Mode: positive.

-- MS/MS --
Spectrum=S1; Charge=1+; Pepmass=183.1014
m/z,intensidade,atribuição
79.055,7,C6H7+
81.070,13,C6H9+
93.070,7,C7H9+
95.050,9,C6H7O+
95.086,24,C7H11+
105.070,12,C8H9+
109.065,45,C7H9O+
109.101,10,C8H13+
113.964,10,
119.086,12,C9H11+
123.044,12,C7H7O2+
123.081,61,C8H11O+
123.117,5,
125.060,5,C7H9O2+
131.974,5,
133.065,7,C9H9O+
137.096,36,C9H13O+
141.091,5,C8H13O2+
147.080,6,C10H11O+
151.075,100,C9H11O2+
165.091,28,C10H13O2+
183.101,31,C10H15O3+ precursor
Interpretation: The ion is C10H15O3+. Retention time: 4.0 min.

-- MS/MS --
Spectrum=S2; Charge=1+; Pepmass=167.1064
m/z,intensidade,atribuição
55.019,24,C3H3O+
79.055,12,C6H7+
81.070,8,C6H9+
83.086,17,C6H11+
93.070,31,C7H9+
95.086,6,C7H11+
107.049,12,C7H7O+
107.086,74,C8H11+
109.065,49,C7H9O+
111.044,8,C6H7O2+
111.081,49,C7H11O+
121.065,21,C8H9O+
121.101,33,C9H13+
123.080,6,C8H11O+
125.060,11,C7H9O2+
125.096,13,C8H13O+
131.085,15,C10H11+
139.075,69,C8H11O2+
139.112,7,C9H15O+
149.060,14,
149.096,51,C10H13O+
167.106,100,C10H15O2+ precursor
Interpretation: The ion is C10H15O2+. Retention time: 4.0 min.

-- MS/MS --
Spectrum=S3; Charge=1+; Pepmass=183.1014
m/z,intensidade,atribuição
81.070,13,C6H9+
93.070,13,C7H9+
95.086,52,C7H11+
99.044,28,C5H7O2+
105.070,12,C8H9+
109.065,23,C7H9O+
109.101,28,C8H13+
113.060,21,C6H9O2+
113.964,23,
119.086,25,C9H11+
121.101,10,C9H13+
123.044,11,C7H7O2+
123.081,100,C8H11O+
125.060,22,C7H9O2+
131.974,11,
137.096,82,C9H13O+
139.075,10,C8H11O2+
147.080,13,C10H11O+
151.075,19,C9H11O2+
155.106,11,C9H15O2+
165.091,74,C10H13O2+
183.101,71,C10H15O3+ precursor
Interpretation: The ion is C10H15O3+. Retention time: 4.1 min.

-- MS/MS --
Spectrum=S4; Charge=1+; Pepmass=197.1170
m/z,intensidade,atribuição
81.070,7,C6H9+
93.070,16,C7H9+
95.050,23,C6H7O+
95.086,9,C7H11+
99.044,26,C5H7O2+
105.070,8,C8H9+
107.086,27,C8H11+
109.065,13,C7H9O+
109.101,13,C8H13+
119.086,10,C9H11+
123.044,7,C7H7O2+
123.081,10,C8H11O+
133.101,35,C10H13+
135.117,25,C10H15+
137.060,19,C8H9O2+
137.096,22,C9H13O+
141.054,11,
151.075,16,C9H11O2+
151.112,29,C10H15O+
161.096,20,C11H13O+
179.106,100,C11H15O2+
197.117,86,C11H17O3+ precursor
Interpretation: Tentative: Loliolide (C11H16O3, [M+H]+), C1(O)CC(C)(C)C2=CC(=O)OC2(C)C1, or a close isomer. Belongs to Benzofurans. Retention time: 4.1 min.

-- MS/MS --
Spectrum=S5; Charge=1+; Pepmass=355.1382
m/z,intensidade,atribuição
109.065,62,C7H9O+
141.091,63,C8H13O2+
161.096,38,C11H13O+
173.096,42,C12H13O+
189.091,46,C12H13O2+
203.107,56,C13H15O2+
213.091,39,C14H13O2+
217.086,47,C13H13O3+
217.122,39,C14H17O2+
231.102,72,C14H15O3+
245.117,48,C15H17O3+
249.112,52,C14H17O4+
259.096,47,C15H15O4+
263.128,46,C15H19O4+
273.112,50,C16H17O4+
277.107,59,
291.123,100,C16H19O5+
309.133,70,
319.117,70,
319.153,41,
337.126,97,
355.136,49,C17H23O8+ precursor
Interpretation: Ion C17H23O8+, likely [M+H]+ of C17H22O8; structure open. Retention time: 4.1 min.

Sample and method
Source given for the study: environmental samples
Instrument: QExactive+
Preparation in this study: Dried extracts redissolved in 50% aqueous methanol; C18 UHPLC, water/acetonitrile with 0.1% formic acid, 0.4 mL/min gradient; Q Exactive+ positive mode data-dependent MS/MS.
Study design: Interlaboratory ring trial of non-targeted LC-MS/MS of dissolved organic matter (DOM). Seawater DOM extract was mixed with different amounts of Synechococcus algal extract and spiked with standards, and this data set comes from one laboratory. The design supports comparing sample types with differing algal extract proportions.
Run details: material: seawater DOM extract (SPE PPL) mixed with algal extract; treatment: DOM plus high algal extract (45 ug)
Title: DOM LCMS Interlab Ring Trial - Lab 9
Keywords: Interlab DOM LCMS ring trial
